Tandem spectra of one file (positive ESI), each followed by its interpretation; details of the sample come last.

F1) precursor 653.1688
abundant, above 40% of base peak: [347.074 [C17H15O8+]]
less abundant, 10-40%: [332.051 / 348.076]
low abundance, below 10%: [127.038 [C6H7O3+]]
-> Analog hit: Spinacetin 3-gentiobioside | COc1cc(-c2oc3cc(O)c(OC)c(O)c3c(=O)c2OC2OC(COC3OC(CO)C(O)C(O)C3O)C(O)C(O)C2O)ccc1O | [M+H]+ | delta -18.0106 | -H2O. That gives C29H33O17+. Likely change: water lost: an anhydro form, or an in-source dehydration ion of the same compound. The link is tentative. Eluted at 2.9 min.

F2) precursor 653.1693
abundant, above 40% of base peak: [347.075 [C17H15O8+]]
less abundant, 10-40%: [223.133 [C13H19O3+] / 332.051 / 348.078]
low abundance, below 10%: [127.037 [C6H7O3+] / 145.048 [C6H9O4+] / 205.122 [C13H17O2+] / 241.139 / 653.171 [C29H33O17+ (precursor)]]
-> Composition C29H33O17+; not identified further. (p = 1.00). Eluted at 3.0 min.

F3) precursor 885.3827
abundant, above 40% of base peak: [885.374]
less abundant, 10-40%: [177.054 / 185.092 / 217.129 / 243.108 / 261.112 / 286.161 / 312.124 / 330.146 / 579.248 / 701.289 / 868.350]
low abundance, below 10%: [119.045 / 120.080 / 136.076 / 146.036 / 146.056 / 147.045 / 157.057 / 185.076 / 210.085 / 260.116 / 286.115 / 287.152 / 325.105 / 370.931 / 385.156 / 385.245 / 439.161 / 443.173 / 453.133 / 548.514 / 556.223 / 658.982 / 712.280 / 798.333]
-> No confident match or formula. Eluted at 3.5 min.

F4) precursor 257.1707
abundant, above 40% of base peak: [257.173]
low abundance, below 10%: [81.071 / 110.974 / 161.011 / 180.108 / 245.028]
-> Unassigned. Eluted at 3.7 min.

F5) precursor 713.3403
abundant, above 40% of base peak: [713.340 [C37H45N8O7+ (precursor)]]
less abundant, 10-40%: [159.091 [C10H11N2+] / 256.144 [C15H18N3O+] / 284.140 / 685.344 [C36H45N8O6+ (loss of CO)] / 686.351]
low abundance, below 10%: [125.071 [C6H9N2O+] / 126.055 [C6H8NO2+] / 130.067 / 132.082 / 160.094 / 171.088 [C6H11N4O2+] / 177.140 / 195.113 [C10H15N2O2+] / 205.096 [C11H13N2O2+] / 212.106 [C14H14NO+] / 212.137 / 221.124 / 234.127 [C17H16N+] / 244.118 / 262.119 [C13H16N3O3+] / 283.143 / 285.143 / 288.145 / 306.166 / 353.198 / 381.193 / 382.190 / 400.161 / 500.269 / 517.250 / 528.252 / 538.266 / 545.242 / 588.298 / 643.298 [C33H39N8O6+ (loss of C4H6O)]]
-> Ion C37H45N8O7+, likely [M+H]+ of C37H44N8O7; structure open. Class: Carboxylic acids and derivatives. (p = 0.95). Eluted at 3.9 min.
Ranked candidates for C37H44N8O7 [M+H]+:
CC1NC(=O)CNC(=O)CNC(=O)C(Cc2ccccc2)NC(=O)C(Cc2c[nH]c3ccccc23)NC(=O)C2CCCN2C(=O)C2CCCN2C1=O (in silico) (0.21)
something else (0.79)

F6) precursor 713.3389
abundant, above 40% of base peak: [713.339 [C37H45N8O7+ (precursor)]]
less abundant, 10-40%: [159.091 [C10H11N2+] / 685.347 [C36H45N8O6+ (loss of CO)]]
low abundance, below 10%: [96.077 / 120.078 / 125.069 / 126.053 / 130.065 [C9H8N+] / 144.078 / 160.096 / 171.092 [C11H11N2+] / 195.114 [C15H15+] / 205.095 / 212.140 / 217.131 / 234.126 [C17H16N+] / 256.144 [C15H18N3O+] / 262.121 [C18H16NO+] / 284.140 / 285.142 / 306.164 / 374.151 / 381.189 / 382.193 / 386.190 / 398.215 / 500.267 / 517.249 / 518.259 / 528.258 / 545.246 / 588.294 / 614.306 [C33H40N7O5+ (loss of C4H5NO2)] / 642.305 [C34H40N7O6+ (loss of C3H5NO)] / 643.305 / 686.348]
-> Ion C37H45N8O7+, likely [M+H]+ of C37H44N8O7; structure open. Class: Carboxylic acids and derivatives. (p = 0.96). Eluted at 3.9 min.
Ranked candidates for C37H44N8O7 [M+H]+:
CC1NC(=O)CNC(=O)CNC(=O)C(Cc2ccccc2)NC(=O)C(Cc2c[nH]c3ccccc23)NC(=O)C2CCCN2C(=O)C2CCCN2C1=O (in silico) (0.21)
something else (0.79)

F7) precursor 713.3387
abundant, above 40% of base peak: [713.339 [C37H45N8O7+ (precursor)]]
less abundant, 10-40%: [685.342 [C36H45N8O6+ (loss of CO)]]
low abundance, below 10%: [96.081 [C6H10N+] / 125.070 [C6H9N2O+] / 159.090 [C10H11N2+] / 167.118 [C9H15N2O+] / 171.086 [C6H11N4O2+] / 177.139 [C11H17N2+] / 195.121 / 212.103 [C9H14N3O3+] / 212.137 / 234.125 [C17H16N+] / 256.144 [C15H18N3O+] / 257.147 / 262.118 [C13H16N3O3+] / 284.142 / 285.138 / 289.133 [C19H17N2O+] / 306.159 [C19H20N3O+] / 353.200 / 354.203 / 376.146 / 381.187 / 398.216 / 500.268 / 528.258 / 545.248 / 566.277 [C33H36N5O4+] / 585.278 / 588.282 [C32H38N5O6+] / 589.293 / 614.310 [C33H40N7O5+ (loss of C4H5NO2)] / 642.303 [C34H40N7O6+ (loss of C3H5NO)] / 643.304 / 686.349 / 687.351]
-> Ion C37H45N8O7+, likely [M+H]+ of C37H44N8O7; structure open. Class: Carboxylic acids and derivatives. (p = 0.96). Eluted at 3.9 min.
Ranked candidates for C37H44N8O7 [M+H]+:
CC1NC(=O)CNC(=O)CNC(=O)C(Cc2ccccc2)NC(=O)C(Cc2c[nH]c3ccccc23)NC(=O)C2CCCN2C(=O)C2CCCN2C1=O (in silico) (0.21)
something else (0.79)

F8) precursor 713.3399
abundant, above 40% of base peak: [713.339 [C37H45N8O7+ (precursor)]]
less abundant, 10-40%: [685.342 [C36H45N8O6+ (loss of CO)]]
low abundance, below 10%: [115.081 / 125.068 / 126.052 / 130.066 [C9H8N+] / 144.075 / 145.028 [C9H5O2+] / 159.090 [C10H11N2+] / 170.063 / 177.101 [C10H13N2O+] / 199.085 / 256.142 [C15H18N3O+] / 261.135 [C13H17N4O2+] / 262.115 / 284.137 / 289.133 / 296.132 / 310.151 / 346.151 / 353.204 / 359.173 / 381.187 / 398.211 / 403.169 / 420.203 / 448.195 / 517.255 / 528.259 / 588.276 [C32H38N5O6+] / 616.292 / 642.301 [C34H40N7O6+ (loss of C3H5NO)] / 643.305 / 686.348 / 687.316 [C35H43N8O7+ (loss of C2H2)] / 687.355]
-> Ion C37H45N8O7+, likely [M+H]+ of C37H44N8O7; structure open. Class: Carboxylic acids and derivatives. (p = 0.93). Eluted at 3.9 min.
Ranked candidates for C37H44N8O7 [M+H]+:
CC1NC(=O)CNC(=O)CNC(=O)C(Cc2ccccc2)NC(=O)C(Cc2c[nH]c3ccccc23)NC(=O)C2CCCN2C(=O)C2CCCN2C1=O (in silico) (0.21)
something else (0.79)

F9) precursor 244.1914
abundant, above 40% of base peak: [226.179 [C13H24NO2+ (loss of H2O)]]
less abundant, 10-40%: [163.149 [C12H19+ (loss of CH7NO3)] / 169.012 / 209.149]
low abundance, below 10%: [85.064 [C5H9O+] / 95.085 [C7H11+] / 107.085 [C8H11+] / 121.098 / 131.059 / 141.076 / 175.023 / 194.031 / 198.110 / 198.183 [C12H24NO+ (loss of CH2O2)] / 199.066 / 204.998 / 208.174 / 208.784 / 210.170 / 213.907 / 214.146 / 225.127 / 227.055 / 227.184 / 227.210 / 227.955 / 228.172 / 230.944 / 231.995 / 235.997 / 236.975 / 238.042 / 239.042 / 240.115 / 240.932]
-> Ion C13H26NO3+, likely [M+H]+ of C13H25NO3; structure open. (p = 0.93). Eluted at 4.3 min.
Ranked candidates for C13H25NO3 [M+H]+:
N-Undecanoylglycine, CCCCCCCCCCC(=O)NCC(=O)O (0.34)
something else (0.66)

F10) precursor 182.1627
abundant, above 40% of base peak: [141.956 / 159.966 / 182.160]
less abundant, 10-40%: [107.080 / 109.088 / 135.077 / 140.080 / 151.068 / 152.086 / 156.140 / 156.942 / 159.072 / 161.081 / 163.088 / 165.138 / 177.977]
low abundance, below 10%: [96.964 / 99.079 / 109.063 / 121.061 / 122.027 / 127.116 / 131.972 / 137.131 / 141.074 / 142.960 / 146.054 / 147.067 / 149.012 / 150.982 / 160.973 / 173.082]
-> Unassigned. Eluted at 4.4 min.

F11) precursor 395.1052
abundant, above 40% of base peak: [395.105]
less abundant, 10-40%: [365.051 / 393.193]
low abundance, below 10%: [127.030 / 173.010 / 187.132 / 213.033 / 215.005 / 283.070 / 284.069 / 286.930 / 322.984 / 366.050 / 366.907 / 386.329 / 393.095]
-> Unknown. Eluted at 4.5 min.

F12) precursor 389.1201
abundant, above 40% of base peak: [359.073 [C18H15O8+ (loss of C2H6)] / 389.121 [C20H21O8+ (precursor)]]
less abundant, 10-40%: [374.097]
low abundance, below 10%: [151.036 / 175.056 / 183.026 / 211.023 [C9H7O6+] / 241.067 / 287.053 [C15H11O6+] / 313.074 / 316.051 / 341.063 [C18H13O7+ (loss of C2H8O)] / 343.080 [C18H15O7+ (loss of C2H6O)] / 344.050 / 360.075 / 361.076]
-> Ion C20H21O8+, likely [M+H]+ of C20H20O8; structure open. Class: Flavonoids. (p = 0.96). Eluted at 4.6 min.

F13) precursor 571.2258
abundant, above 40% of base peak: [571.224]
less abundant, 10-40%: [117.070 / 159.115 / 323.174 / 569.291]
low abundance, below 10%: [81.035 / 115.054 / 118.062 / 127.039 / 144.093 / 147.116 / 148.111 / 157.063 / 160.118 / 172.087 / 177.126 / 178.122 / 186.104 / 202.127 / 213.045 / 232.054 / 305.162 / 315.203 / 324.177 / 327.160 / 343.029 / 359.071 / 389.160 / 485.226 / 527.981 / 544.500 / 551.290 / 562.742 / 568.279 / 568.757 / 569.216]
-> No confident match or formula. Eluted at 4.6 min.

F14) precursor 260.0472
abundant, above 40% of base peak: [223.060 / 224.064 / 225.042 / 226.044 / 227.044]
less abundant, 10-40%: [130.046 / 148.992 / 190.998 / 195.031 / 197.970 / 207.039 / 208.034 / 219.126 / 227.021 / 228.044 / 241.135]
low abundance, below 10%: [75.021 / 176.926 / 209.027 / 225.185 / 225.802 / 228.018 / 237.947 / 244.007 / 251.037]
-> No confident match or formula. Eluted at 4.8 min.

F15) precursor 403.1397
abundant, above 40% of base peak: [373.091 [C19H17O8+ (loss of C2H6)] / 403.139 [C21H23O8+ (precursor)]]
low abundance, below 10%: [157.073 / 183.028 [C8H7O5+] / 257.078 [C15H13O4+] / 265.079 / 284.062 / 301.074 / 315.053 / 327.057 / 327.091 / 329.062 [C17H13O7+ (loss of C4H10O)] / 330.074 / 345.095 [C18H17O7+ (loss of C3H6O)] / 345.122 / 358.064 / 373.451 / 374.094 / 388.116]
-> Ion C21H23O8+, likely [M+H]+ of C21H22O8; structure open. Class: Flavonoids. (p = 1.00). Eluted at 5.2 min.
Ranked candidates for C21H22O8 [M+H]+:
Nobiletin, COc1ccc(-c2cc(=O)c3c(OC)c(OC)c(OC)c(OC)c3o2)cc1OC (0.08)
Hexamethylquercetagetin, COc1ccc(-c2oc3cc(OC)c(OC)c(OC)c3c(=O)c2OC)cc1OC (0.05)
COc1ccc(OC)c(-c2cc(=O)c3c(OC)c(OC)c(OC)c(OC)c3o2)c1 (0.05)
something else (0.82)

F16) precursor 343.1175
abundant, above 40% of base peak: [343.117 [C19H19O6+ (precursor)]]
less abundant, 10-40%: [313.069 [C17H13O6+ (loss of C2H6)]]
low abundance, below 10%: [153.018 [C7H5O4+] / 239.071 [C15H11O3+] / 253.086 [C16H13O3+ (loss of C3H6O3)] / 254.091 / 256.071 / 266.054 / 281.079 [C17H13O4+ (loss of C2H6O2)] / 282.087 / 283.093 [C17H15O4+ (loss of C2H4O2)] / 284.070 / 285.076 [C16H13O5+ (loss of C3H6O)] / 297.074 [C17H13O5+ (loss of C2H6O)] / 298.048 / 298.080 / 299.091 [C17H15O5+ (loss of C2H4O)] / 300.093 / 309.076 [C18H13O5+ (loss of CH6O)] / 310.081 / 311.058 / 311.090 [C18H15O5+ (loss of CH4O)] / 314.074 / 327.085 [C18H15O6+ (loss of CH4)] / 328.091]
-> Putatively Scutellarein tetramethyl ether (C19H18O6, [M+H]+): o1c(-c2ccc(OC)cc2)cc(=O)c2c(OC)c(OC)c(OC)cc12 Regioisomers cannot be ruled out by MS2. Belongs to Flavonoids. Eluted at 5.3 min.

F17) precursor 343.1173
abundant, above 40% of base peak: [343.117 [C19H19O6+ (precursor)]]
less abundant, 10-40%: [313.070 [C17H13O6+ (loss of C2H6)]]
low abundance, below 10%: [153.017 [C7H5O4+] / 253.085 [C16H13O3+ (loss of C3H6O3)] / 281.080 [C17H13O4+ (loss of C2H6O2)] / 282.087 / 283.090 / 284.066 / 285.075 [C16H13O5+ (loss of C3H6O)] / 297.075 [C17H13O5+ (loss of C2H6O)] / 298.080 / 299.091 [C17H15O5+ (loss of C2H4O)] / 309.076 [C18H13O5+ (loss of CH6O)] / 310.083 / 311.053 / 311.088 [C18H15O5+ (loss of CH4O)] / 314.073 / 327.086 [C18H15O6+ (loss of CH4)] / 328.092 / 329.096]
-> Scutellarein tetramethyl ether, C19H18O6, [M+H]+, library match (level 2). SMILES COc1ccc(-c2cc(=O)c3c(OC)c(OC)c(OC)cc3o2)cc1 Ambiguous: 7,3',4',5'-tetramethoxyflavone (COc1ccc2c(=O)cc(-c3cc(OC)c(OC)c(OC)c3)oc2c1) fits too. Belongs to Flavonoids. Eluted at 5.3 min.

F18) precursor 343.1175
abundant, above 40% of base peak: [343.117 [C19H19O6+ (precursor)]]
less abundant, 10-40%: [281.087 / 285.078 / 297.076 [C17H13O5+ (loss of C2H6O)] / 299.088 [C17H15O5+ (loss of C2H4O)] / 300.094 / 309.077 [C18H13O5+ (loss of CH6O)] / 313.071 [C17H13O6+ (loss of C2H6)] / 327.093]
low abundance, below 10%: [84.085 / 112.094 / 133.061 / 150.031 / 153.011 / 155.106 / 183.079 [C13H11O+] / 199.025 [C8H7O6+] / 201.055 [C12H9O3+] / 229.083 [C14H13O3+] / 239.062 / 266.051 / 268.952 / 273.188 / 280.078 / 282.086 / 284.061 / 285.981 / 286.081 / 294.946 / 305.085 / 310.085 / 311.059 / 311.085 / 314.082 / 328.065 / 328.092]
-> Scutellarein tetramethyl ether, COc1ccc(-c2cc(=O)c3c(OC)c(OC)c(OC)cc3o2)cc1 or a close isomer (C19H18O6, [M+H]+). Class: Flavonoids. (p = 0.95). Eluted at 5.4 min.
Ranked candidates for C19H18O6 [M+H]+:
Scutellarein tetramethyl ether, COc1ccc(-c2cc(=O)c3c(OC)c(OC)c(OC)cc3o2)cc1 (0.48)
something else (0.52)

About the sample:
Species: Citrus sinensis
Acquired on: maXis 4G
Extract: ethanol (100%)
Material: leaf
Title: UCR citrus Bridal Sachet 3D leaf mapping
Keywords: citrus, orange, HLB, greening, leaf
